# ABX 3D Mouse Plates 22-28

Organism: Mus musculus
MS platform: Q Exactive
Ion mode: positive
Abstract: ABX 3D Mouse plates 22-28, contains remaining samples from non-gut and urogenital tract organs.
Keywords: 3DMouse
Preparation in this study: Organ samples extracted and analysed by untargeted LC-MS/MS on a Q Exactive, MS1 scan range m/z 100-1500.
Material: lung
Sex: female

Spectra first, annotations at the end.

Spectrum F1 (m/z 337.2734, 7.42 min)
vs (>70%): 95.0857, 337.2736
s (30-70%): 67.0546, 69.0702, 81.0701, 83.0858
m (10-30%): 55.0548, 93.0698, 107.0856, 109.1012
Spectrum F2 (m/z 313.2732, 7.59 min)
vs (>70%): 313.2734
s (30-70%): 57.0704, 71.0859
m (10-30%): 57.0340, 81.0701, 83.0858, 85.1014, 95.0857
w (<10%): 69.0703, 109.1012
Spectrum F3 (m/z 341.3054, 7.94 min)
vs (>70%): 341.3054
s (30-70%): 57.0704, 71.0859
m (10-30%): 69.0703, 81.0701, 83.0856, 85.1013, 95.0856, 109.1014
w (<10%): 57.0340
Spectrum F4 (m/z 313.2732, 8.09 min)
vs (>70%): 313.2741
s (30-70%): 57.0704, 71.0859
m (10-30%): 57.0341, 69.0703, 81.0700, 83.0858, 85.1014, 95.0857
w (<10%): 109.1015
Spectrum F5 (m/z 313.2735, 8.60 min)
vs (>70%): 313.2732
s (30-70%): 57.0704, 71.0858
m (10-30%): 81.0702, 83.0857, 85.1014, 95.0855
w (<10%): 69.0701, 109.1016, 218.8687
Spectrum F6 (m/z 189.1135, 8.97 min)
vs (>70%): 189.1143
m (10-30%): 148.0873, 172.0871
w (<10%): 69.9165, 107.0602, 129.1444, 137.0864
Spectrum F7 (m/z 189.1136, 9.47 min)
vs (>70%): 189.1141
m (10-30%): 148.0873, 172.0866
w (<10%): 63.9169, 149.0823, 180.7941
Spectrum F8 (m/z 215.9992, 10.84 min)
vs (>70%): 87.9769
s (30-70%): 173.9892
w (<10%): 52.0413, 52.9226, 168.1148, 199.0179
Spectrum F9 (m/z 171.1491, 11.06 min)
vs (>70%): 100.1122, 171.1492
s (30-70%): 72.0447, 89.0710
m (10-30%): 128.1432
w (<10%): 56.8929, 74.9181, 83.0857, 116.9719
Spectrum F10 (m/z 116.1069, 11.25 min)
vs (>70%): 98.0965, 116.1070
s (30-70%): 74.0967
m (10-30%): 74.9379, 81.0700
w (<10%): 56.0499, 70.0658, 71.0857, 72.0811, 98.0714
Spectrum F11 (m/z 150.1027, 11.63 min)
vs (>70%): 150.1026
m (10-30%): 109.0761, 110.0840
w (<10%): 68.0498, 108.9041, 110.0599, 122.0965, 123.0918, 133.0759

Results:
F1 (337.2734): Ion formula C21H37O3+; adduct and structure open. Estimated probability 1.00.
F2 (313.2732): Ion formula C19H37O3+; adduct and structure open. Likely class: Glycerolipids.
F3 (341.3054): Ion formula C21H41O3+; adduct and structure open. Estimated probability 1.00.
F4 (313.2732): Ion formula C19H37O3+; adduct and structure open. Estimated probability 1.00.
F5 (313.2735): Ion formula C19H37O3+; adduct and structure open. Likely class: Glycerolipids. Estimated probability 1.00.
F6 (189.1135): Ion formula C10H13N4+; adduct and structure open. Estimated probability 1.00.
F7 (189.1136): Ion formula C10H13N4+; adduct and structure open. Estimated probability 0.96.
F8 (215.9992): No annotation.
F9 (171.1491): C9H19N2O+; most likely C9H18N2O as [M+H]+. No structure assigned. Estimated probability 0.91.
F10 (116.1069): Ion formula C6H14NO+; adduct and structure open.
F11 (150.1027): Ion formula C8H12N3+; adduct and structure open.
